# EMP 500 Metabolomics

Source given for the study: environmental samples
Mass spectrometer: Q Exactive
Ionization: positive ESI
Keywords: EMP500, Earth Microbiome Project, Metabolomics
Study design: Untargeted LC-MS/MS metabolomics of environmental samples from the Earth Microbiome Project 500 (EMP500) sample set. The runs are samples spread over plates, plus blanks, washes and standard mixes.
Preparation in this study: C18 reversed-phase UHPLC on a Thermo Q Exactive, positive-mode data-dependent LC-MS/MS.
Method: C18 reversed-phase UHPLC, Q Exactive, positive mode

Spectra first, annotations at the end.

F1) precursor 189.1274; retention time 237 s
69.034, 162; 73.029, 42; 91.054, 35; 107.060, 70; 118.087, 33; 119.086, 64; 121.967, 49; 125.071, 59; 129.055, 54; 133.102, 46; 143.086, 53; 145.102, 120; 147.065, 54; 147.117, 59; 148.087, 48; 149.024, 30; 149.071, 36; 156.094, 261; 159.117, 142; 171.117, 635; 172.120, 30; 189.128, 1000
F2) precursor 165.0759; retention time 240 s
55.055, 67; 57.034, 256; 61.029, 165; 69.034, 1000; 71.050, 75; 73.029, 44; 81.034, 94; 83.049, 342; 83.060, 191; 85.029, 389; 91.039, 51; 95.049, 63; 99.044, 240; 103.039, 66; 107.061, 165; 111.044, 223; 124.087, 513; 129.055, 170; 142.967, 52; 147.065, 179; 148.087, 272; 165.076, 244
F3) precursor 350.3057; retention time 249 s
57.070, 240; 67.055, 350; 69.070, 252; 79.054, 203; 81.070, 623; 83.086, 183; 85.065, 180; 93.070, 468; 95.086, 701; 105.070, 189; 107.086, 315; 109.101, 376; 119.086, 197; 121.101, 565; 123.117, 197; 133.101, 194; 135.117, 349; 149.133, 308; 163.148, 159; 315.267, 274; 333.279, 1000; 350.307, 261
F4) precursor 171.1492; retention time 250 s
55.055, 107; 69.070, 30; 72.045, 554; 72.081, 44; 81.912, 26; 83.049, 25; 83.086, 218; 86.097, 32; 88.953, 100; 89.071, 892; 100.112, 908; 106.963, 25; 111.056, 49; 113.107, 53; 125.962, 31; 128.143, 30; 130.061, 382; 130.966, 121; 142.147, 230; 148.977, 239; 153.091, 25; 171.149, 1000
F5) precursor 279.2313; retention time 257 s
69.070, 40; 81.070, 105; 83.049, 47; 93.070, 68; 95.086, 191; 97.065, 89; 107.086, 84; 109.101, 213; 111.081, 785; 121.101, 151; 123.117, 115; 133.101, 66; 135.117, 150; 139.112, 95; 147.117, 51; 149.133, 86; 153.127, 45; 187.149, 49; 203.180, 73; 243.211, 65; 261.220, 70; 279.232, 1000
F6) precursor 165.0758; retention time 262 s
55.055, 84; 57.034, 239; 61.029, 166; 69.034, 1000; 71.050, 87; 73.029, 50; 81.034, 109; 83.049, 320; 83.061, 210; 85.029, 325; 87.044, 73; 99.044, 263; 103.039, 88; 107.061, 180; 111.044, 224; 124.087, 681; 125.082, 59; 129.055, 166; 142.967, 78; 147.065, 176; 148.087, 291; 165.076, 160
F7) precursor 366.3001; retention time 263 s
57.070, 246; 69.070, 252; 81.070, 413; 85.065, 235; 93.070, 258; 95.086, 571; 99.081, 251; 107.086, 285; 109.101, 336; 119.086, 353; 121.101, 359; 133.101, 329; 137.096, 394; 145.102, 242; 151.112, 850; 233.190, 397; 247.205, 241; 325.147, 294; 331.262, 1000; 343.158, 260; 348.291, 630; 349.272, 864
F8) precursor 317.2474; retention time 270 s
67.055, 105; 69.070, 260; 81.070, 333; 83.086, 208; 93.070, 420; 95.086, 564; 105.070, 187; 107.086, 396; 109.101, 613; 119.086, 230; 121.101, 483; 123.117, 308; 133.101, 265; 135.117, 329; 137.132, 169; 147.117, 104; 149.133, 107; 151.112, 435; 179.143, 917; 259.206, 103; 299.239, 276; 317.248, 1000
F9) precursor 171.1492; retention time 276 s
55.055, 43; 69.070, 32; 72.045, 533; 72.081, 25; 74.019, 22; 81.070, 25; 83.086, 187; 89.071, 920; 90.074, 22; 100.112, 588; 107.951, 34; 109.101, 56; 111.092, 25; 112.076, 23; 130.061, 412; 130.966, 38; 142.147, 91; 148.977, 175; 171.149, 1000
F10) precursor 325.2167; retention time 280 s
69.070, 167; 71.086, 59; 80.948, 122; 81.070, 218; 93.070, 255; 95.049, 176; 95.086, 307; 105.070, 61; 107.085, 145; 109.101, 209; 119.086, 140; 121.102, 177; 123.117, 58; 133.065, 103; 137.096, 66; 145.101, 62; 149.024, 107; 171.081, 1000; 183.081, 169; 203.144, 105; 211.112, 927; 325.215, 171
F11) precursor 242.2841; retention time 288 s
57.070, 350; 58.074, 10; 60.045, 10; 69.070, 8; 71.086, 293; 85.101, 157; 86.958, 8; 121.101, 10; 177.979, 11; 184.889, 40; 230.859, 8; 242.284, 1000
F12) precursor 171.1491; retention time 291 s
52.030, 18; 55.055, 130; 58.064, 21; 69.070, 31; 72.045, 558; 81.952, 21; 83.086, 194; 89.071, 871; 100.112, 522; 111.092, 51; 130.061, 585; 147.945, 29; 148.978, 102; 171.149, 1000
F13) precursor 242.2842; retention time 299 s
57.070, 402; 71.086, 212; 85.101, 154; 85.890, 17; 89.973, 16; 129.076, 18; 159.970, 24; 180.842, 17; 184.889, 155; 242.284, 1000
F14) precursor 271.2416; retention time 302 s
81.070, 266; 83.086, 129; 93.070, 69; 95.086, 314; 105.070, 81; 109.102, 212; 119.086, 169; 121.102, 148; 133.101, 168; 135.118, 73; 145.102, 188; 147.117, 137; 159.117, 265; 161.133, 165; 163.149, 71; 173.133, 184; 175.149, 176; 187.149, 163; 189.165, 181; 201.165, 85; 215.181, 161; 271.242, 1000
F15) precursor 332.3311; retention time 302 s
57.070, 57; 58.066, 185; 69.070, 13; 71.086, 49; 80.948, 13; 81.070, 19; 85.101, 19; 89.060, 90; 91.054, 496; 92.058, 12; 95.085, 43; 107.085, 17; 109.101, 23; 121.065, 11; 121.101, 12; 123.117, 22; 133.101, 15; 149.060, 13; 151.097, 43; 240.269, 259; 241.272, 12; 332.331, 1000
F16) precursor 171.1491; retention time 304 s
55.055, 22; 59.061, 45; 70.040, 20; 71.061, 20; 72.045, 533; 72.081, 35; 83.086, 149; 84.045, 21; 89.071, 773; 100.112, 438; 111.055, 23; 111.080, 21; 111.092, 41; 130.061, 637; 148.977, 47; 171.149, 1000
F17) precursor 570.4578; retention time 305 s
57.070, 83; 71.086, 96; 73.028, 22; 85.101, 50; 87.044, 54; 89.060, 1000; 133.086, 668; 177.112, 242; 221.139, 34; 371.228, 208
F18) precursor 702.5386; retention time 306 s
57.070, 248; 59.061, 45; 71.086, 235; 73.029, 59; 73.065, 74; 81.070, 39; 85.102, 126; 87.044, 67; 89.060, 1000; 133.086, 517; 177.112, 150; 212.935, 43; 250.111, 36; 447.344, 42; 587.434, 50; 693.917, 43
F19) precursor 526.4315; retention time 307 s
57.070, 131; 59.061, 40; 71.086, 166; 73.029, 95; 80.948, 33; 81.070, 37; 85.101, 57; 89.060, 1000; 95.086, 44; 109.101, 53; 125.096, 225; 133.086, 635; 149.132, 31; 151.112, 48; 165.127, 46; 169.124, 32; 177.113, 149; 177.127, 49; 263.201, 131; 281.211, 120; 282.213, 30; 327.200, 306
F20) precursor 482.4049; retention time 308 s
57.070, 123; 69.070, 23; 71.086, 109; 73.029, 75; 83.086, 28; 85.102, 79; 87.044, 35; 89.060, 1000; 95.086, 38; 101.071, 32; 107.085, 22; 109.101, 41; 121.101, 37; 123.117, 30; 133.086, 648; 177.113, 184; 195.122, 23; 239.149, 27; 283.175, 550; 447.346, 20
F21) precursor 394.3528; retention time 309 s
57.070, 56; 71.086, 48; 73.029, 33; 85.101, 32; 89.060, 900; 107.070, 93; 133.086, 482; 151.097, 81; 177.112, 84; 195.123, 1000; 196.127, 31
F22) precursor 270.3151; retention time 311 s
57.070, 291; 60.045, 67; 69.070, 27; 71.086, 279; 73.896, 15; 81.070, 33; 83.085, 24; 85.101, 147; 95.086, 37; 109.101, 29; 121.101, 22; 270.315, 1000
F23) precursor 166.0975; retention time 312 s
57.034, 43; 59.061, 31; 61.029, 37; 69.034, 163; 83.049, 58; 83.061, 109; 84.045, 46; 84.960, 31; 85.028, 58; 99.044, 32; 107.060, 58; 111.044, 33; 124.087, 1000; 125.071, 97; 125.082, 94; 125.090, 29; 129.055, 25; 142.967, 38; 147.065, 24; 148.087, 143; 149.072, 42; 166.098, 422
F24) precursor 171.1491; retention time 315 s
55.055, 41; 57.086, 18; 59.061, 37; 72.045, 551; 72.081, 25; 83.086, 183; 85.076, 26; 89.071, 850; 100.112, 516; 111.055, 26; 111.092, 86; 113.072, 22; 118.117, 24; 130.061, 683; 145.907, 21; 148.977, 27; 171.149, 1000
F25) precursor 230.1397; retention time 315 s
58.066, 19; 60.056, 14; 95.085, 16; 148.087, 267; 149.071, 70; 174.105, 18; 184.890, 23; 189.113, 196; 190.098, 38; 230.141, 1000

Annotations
F1 (189.1274): Ion formula C13H17O+; adduct and structure open.
Peak assignments: 69.034 C4H5O+ | 91.054 C7H7+ | 119.086 C9H11+ | 133.102 C10H13+ | 143.086 C11H11+ | 145.102 C11H13+ | 147.117 C11H15+ | 156.094 C12H12+• | 159.117 C12H15+ | 171.117 C13H15+ | 189.128 C13H17O+ precursor
F2 (165.0759): Likely formula C6H12O5 ([M+H]+, ion C6H13O5+). Class: Organooxygen compounds.
Peak assignments: 55.055 C4H7+ | 57.034 C3H5O+ | 61.029 C2H5O2+ | 69.034 C4H5O+ | 71.050 C4H7O+ | 73.029 C3H5O2+ | 81.034 C5H5O+ | 83.049 C5H7O+ | 85.029 C4H5O2+ | 91.039 C3H7O3+ | 99.044 C5H7O2+ | 103.039 C4H7O3+ | 111.044 C6H7O2+ | 129.055 C6H9O3+ | 147.065 C6H11O4+ | 165.076 C6H13O5+ precursor
Ranked candidates: 1,5-anhydro-glucitol, OCC1OCC(O)C(O)C1O as [M+H]+ 6% | 2-[(1R)-1,2-dihydroxyethyl]oxolane-3,4-diol, OCC(O)C1OCC(O)C1O as [M+H]+ 5% | Mannitol, OCC(O)C(O)C(O)C(O)CO as [M+H-H2O]+ 4% | Arabino-2-deoxyhexose, OCC1OC(O)CC(O)C1O as [M+H]+ 4% | other 81%
F3 (350.3057): Ion formula C22H40NO2+; adduct and structure open.
Peak assignments: 57.070 C4H9+ | 67.055 C5H7+ | 69.070 C5H9+ | 79.054 C6H7+ | 81.070 C6H9+ | 83.086 C6H11+ | 85.065 C5H9O+ | 93.070 C7H9+ | 95.086 C7H11+ | 105.070 C8H9+ | 107.086 C8H11+ | 109.101 C8H13+ | 119.086 C9H11+ | 121.101 C9H13+ | 123.117 C9H15+ | 133.101 C10H13+ | 135.117 C10H15+ | 149.133 C11H17+ | 163.148 C12H19+ | 333.279 C22H37O2+ | 350.307 C22H40NO2+ precursor
F4 (171.1492): Likely formula C9H18N2O ([M+H]+, ion C9H19N2O+).
Peak assignments: 55.055 C4H7+ | 72.045 C3H6NO+ | 72.081 C4H10N+ | 83.086 C6H11+ | 89.071 C3H9N2O+ | 100.112 C6H14N+ | 113.107 C6H13N2+ | 171.149 C9H19N2O+ precursor
F5 (279.2313): Ion formula C18H31O2+; adduct and structure open. Class: Fatty Acyls.
Peak assignments: 69.070 C5H9+ | 81.070 C6H9+ | 83.049 C5H7O+ | 93.070 C7H9+ | 95.086 C7H11+ | 97.065 C6H9O+ | 107.086 C8H11+ | 109.101 C8H13+ | 111.081 C7H11O+ | 121.101 C9H13+ | 123.117 C9H15+ | 133.101 C10H13+ | 135.117 C10H15+ | 139.112 C9H15O+ | 147.117 C11H15+ | 149.133 C11H17+ | 153.127 C10H17O+ | 203.180 C15H23+ | 243.211 C18H27+ | 279.232 C18H31O2+ precursor
F6 (165.0758): Likely formula C6H12O5 ([M+H]+, ion C6H13O5+). Class: Organooxygen compounds.
Peak assignments: 55.055 C4H7+ | 57.034 C3H5O+ | 61.029 C2H5O2+ | 69.034 C4H5O+ | 71.050 C4H7O+ | 73.029 C3H5O2+ | 81.034 C5H5O+ | 83.049 C5H7O+ | 85.029 C4H5O2+ | 87.044 C4H7O2+ | 99.044 C5H7O2+ | 103.039 C4H7O3+ | 111.044 C6H7O2+ | 129.055 C6H9O3+ | 147.065 C6H11O4+ | 165.076 C6H13O5+ precursor
Ranked candidates: 1,5-anhydro-glucitol, OCC1OCC(O)C(O)C1O as [M+H]+ 6% | 2-[(1R)-1,2-dihydroxyethyl]oxolane-3,4-diol, OCC(O)C1OCC(O)C1O as [M+H]+ 5% | Mannitol, OCC(O)C(O)C(O)C(O)CO as [M+H-H2O]+ 4% | Arabino-2-deoxyhexose, OCC1OC(O)CC(O)C1O as [M+H]+ 4% | other 81%
F7 (366.3001): Ion formula C22H40NO3+; adduct and structure open.
Peak assignments: 57.070 C4H9+ | 69.070 C5H9+ | 81.070 C6H9+ | 85.065 C5H9O+ | 93.070 C7H9+ | 95.086 C7H11+ | 99.081 C6H11O+ | 107.086 C8H11+ | 109.101 C8H13+ | 119.086 C9H11+ | 121.101 C9H13+ | 133.101 C10H13+ | 137.096 C9H13O+ | 145.102 C11H13+ | 151.112 C10H15O+ | 233.190 C16H25O+ | 247.205 C17H27O+ | 331.262 C22H35O2+ | 348.291 C22H38NO2+
F8 (317.2474): Ion formula C21H33O2+; adduct and structure open.
Peak assignments: 67.055 C5H7+ | 69.070 C5H9+ | 81.070 C6H9+ | 83.086 C6H11+ | 93.070 C7H9+ | 95.086 C7H11+ | 105.070 C8H9+ | 107.086 C8H11+ | 109.101 C8H13+ | 119.086 C9H11+ | 121.101 C9H13+ | 123.117 C9H15+ | 133.101 C10H13+ | 135.117 C10H15+ | 137.132 C10H17+ | 147.117 C11H15+ | 149.133 C11H17+ | 151.112 C10H15O+ | 179.143 C12H19O+ | 259.206 C18H27O+ | 317.248 C21H33O2+ precursor
F9 (171.1492): Likely formula C9H18N2O ([M+H]+, ion C9H19N2O+).
Peak assignments: 55.055 C4H7+ | 72.045 C3H6NO+ | 83.086 C6H11+ | 89.071 C3H9N2O+ | 100.112 C6H14N+ | 109.101 C8H13+ | 171.149 C9H19N2O+ precursor
F10 (325.2167): Ion formula C22H29O2+; adduct and structure open.
Peak assignments: 69.070 C5H9+ | 71.086 C5H11+ | 81.070 C6H9+ | 93.070 C7H9+ | 95.049 C6H7O+ | 95.086 C7H11+ | 105.070 C8H9+ | 107.085 C8H11+ | 109.101 C8H13+ | 119.086 C9H11+ | 121.102 C9H13+ | 123.117 C9H15+ | 133.065 C9H9O+ | 137.096 C9H13O+ | 145.101 C11H13+ | 171.081 C12H11O+ | 183.081 C13H11O+ | 203.144 C14H19O+ | 211.112 C15H15O+ | 325.215 C22H29O2+ precursor
F11 (242.2841): Ion formula C16H36N+; adduct and structure open.
Peak assignments: 57.070 C4H9+ | 71.086 C5H11+ | 85.101 C6H13+ | 242.284 C16H36N+ precursor
F12 (171.1491): Likely formula C9H18N2O ([M+H]+, ion C9H19N2O+).
Peak assignments: 55.055 C4H7+ | 72.045 C3H6NO+ | 83.086 C6H11+ | 89.071 C3H9N2O+ | 100.112 C6H14N+ | 111.092 C6H11N2+ | 171.149 C9H19N2O+ precursor
F13 (242.2842): Ion formula C16H36N+; adduct and structure open. Class: Organonitrogen compounds.
Peak assignments: 57.070 C4H9+ | 71.086 C5H11+ | 85.101 C6H13+ | 242.284 C16H36N+ precursor
F14 (271.2416): Ion formula C20H31+; adduct and structure open.
Peak assignments: 81.070 C6H9+ | 83.086 C6H11+ | 93.070 C7H9+ | 95.086 C7H11+ | 105.070 C8H9+ | 109.102 C8H13+ | 119.086 C9H11+ | 121.102 C9H13+ | 133.101 C10H13+ | 135.118 C10H15+ | 145.102 C11H13+ | 147.117 C11H15+ | 159.117 C12H15+ | 161.133 C12H17+ | 163.149 C12H19+ | 173.133 C13H17+ | 175.149 C13H19+ | 187.149 C14H19+ | 189.165 C14H21+ | 201.165 C15H21+ | 271.242 C20H31+ precursor
F15 (332.3311): [M]+ of C23H42N: Benzyl-dimethyl-tetradecylammonium, CCCCCCCCCCCCCC[N+](C)(C)Cc1ccccc1, or an isomer much like it. Class: Benzene and substituted derivatives.
Peak assignments: 57.070 C4H9+ | 58.066 C3H8N+ | 71.086 C5H11+ | 91.054 C7H7+ | 95.085 C7H11+ | 109.101 C8H13+ | 123.117 C9H15+ | 240.269 C16H34N+ | 332.331 C23H42N+ precursor
Ranked candidates for C23H42N [M]+: Benzyl-dimethyl-tetradecylammonium, CCCCCCCCCCCCCC[N+](C)(C)Cc1ccccc1 95% | other 5%
F16 (171.1491): Likely formula C9H18N2O ([M+H]+, ion C9H19N2O+).
Peak assignments: 59.061 C2H7N2+ | 72.045 C3H6NO+ | 72.081 C4H10N+ | 83.086 C6H11+ | 89.071 C3H9N2O+ | 100.112 C6H14N+ | 111.092 C6H11N2+ | 171.149 C9H19N2O+ precursor
F17 (570.4578): Likely formula C29H60O9 ([M+NH4]+, ion C29H64NO9+).
Peak assignments: 57.070 C4H9+ | 71.086 C5H11+ | 85.101 C6H13+ | 87.044 C4H7O2+ | 89.060 C4H9O2+ | 133.086 C6H13O3+ | 177.112 C8H17O4+ | 371.228 C16H35O9+
Ranked candidates for C29H60O9 [M+NH4]+: CCCCCCCCCCCC(C)OCCOCCOCCOCCOCCOCCOCCOCCO 26% | CCCCCCCCCCCCCOCCOCCOCCOCCOCCOCCOCCOCCO 14% | CCCCCCCCCCC(CC)OCCOCCOCCOCCOCCOCCOCCOCCO (in silico) 4% | CCCCCCC(CCCCCC)OCCOCCOCCOCCOCCOCCOCCOCCO (in silico) 3% | other 53%
F18 (702.5386): Likely formula C35H72O12 ([M+NH4]+, ion C35H76NO12+).
Peak assignments: 57.070 C4H9+ | 71.086 C5H11+ | 73.029 C3H5O2+ | 73.065 C4H9O+ | 85.102 C6H13+ | 87.044 C4H7O2+ | 89.060 C4H9O2+ | 133.086 C6H13O3+ | 177.112 C8H17O4+
Ranked candidates for C35H72O12 [M+NH4]+: CCCCCCCCCCCCCOCCOCCOCCOCCOCCOCCOCCOCCOCCOCCOCCO 30% | CC(C)CCCCCCCCCCOCCOCCOCCOCCOCCOCCOCCOCCOCCOCCOCCO 8% | other 62%
F19 (526.4315): Likely formula C27H56O8 ([M+NH4]+, ion C27H60NO8+). Class: Organooxygen compounds.
Peak assignments: 57.070 C4H9+ | 71.086 C5H11+ | 73.029 C3H5O2+ | 85.101 C6H13+ | 95.086 C7H11+ | 109.101 C8H13+ | 125.096 C8H13O+ | 151.112 C10H15O+ | 165.127 C11H17O+ | 177.127 C12H17O+ | 263.201 C17H27O2+ | 281.211 C17H29O3+ | 327.200 C14H31O8+
Ranked candidates for C27H56O8 [M+NH4]+: CCCCCCCCCCCCCOCCOCCOCCOCCOCCOCCOCCO 19% | CCCCCCCCCCCC(C)OCCOCCOCCOCCOCCOCCOCCO (in silico) 10% | other 71%
F20 (482.4049): Likely formula C25H52O7 ([M+NH4]+, ion C25H56NO7+). Class: Organooxygen compounds.
Peak assignments: 57.070 C4H9+ | 71.086 C5H11+ | 73.029 C3H5O2+ | 85.102 C6H13+ | 109.101 C8H13+ | 283.175 C12H27O7+
Ranked candidates for C25H52O7 [M+NH4]+: CCCCCCCCCCCCCOCCOCCOCCOCCOCCOCCO 28% | CCCCCCCCCCCC(C)OCCOCCOCCOCCOCCOCCO (in silico) 6% | other 66%
F21 (394.3528): Likely formula C21H44O5 ([M+NH4]+, ion C21H48NO5+). Class: Organooxygen compounds.
Peak assignments: 57.070 C4H9+ | 71.086 C5H11+ | 107.070 C4H11O3+ | 151.097 C6H15O4+ | 195.123 C8H19O5+
Ranked candidates for C21H44O5 [M+NH4]+: 2-[2-[2-(2-tridecoxyethoxy)ethoxy]ethoxy]ethanol, CCCCCCCCCCCCCOCCOCCOCCOCCO 13% | 2-[2-[2-(2-tridecan-7-yloxyethoxy)ethoxy]ethoxy]ethanol, CCCCCCC(CCCCCC)OCCOCCOCCOCCO 6% | CCCCCCCCCCCC(C)OCCOCCOCCOCCO (in silico) 4% | other 77%
F22 (270.3151): Ion formula C18H40N+; adduct and structure open. Class: Organonitrogen compounds.
Peak assignments: 57.070 C4H9+ | 69.070 C5H9+ | 71.086 C5H11+ | 83.085 C6H11+ | 85.101 C6H13+ | 270.315 C18H40N+ precursor
F23 (166.0975): Likely formula C8H11N3O ([M+H]+, ion C8H12N3O+).
Peak assignments: 57.034 C3H5O+ | 69.034 C4H5O+ | 83.049 C5H7O+ | 83.061 C4H7N2+ | 84.045 C4H6NO+ | 107.060 C6H7N2+ | 124.087 C6H10N3+ | 125.071 C6H9N2O+ | 148.087 C8H10N3+ | 149.072 C8H9N2O+ | 166.098 C8H12N3O+ precursor
Ranked candidates for C8H11N3O [M+H]+: N-(2,5-dimethylpyrimidin-4-yl)acetamide, CC(=O)Nc1nc(C)ncc1C (in silico) 9% | CC(=O)Nc1cnc(C)nc1C (in silico) 4% | CC(=O)Nc1nc(C)cnc1C (in silico) 4% | other 83%
F24 (171.1491): Likely formula C9H18N2O ([M+H]+, ion C9H19N2O+).
Peak assignments: 55.055 C4H7+ | 59.061 C2H7N2+ | 72.045 C3H6NO+ | 83.086 C6H11+ | 89.071 C3H9N2O+ | 100.112 C6H14N+ | 111.092 C6H11N2+ | 171.149 C9H19N2O+ precursor
F25 (230.1397): Ion formula C12H16N5+; adduct and structure open.
Peak assignments: 58.066 C3H8N+ | 95.085 C7H11+ | 148.087 C8H10N3+ | 189.113 C10H13N4+ | 230.141 C12H16N5+ precursor
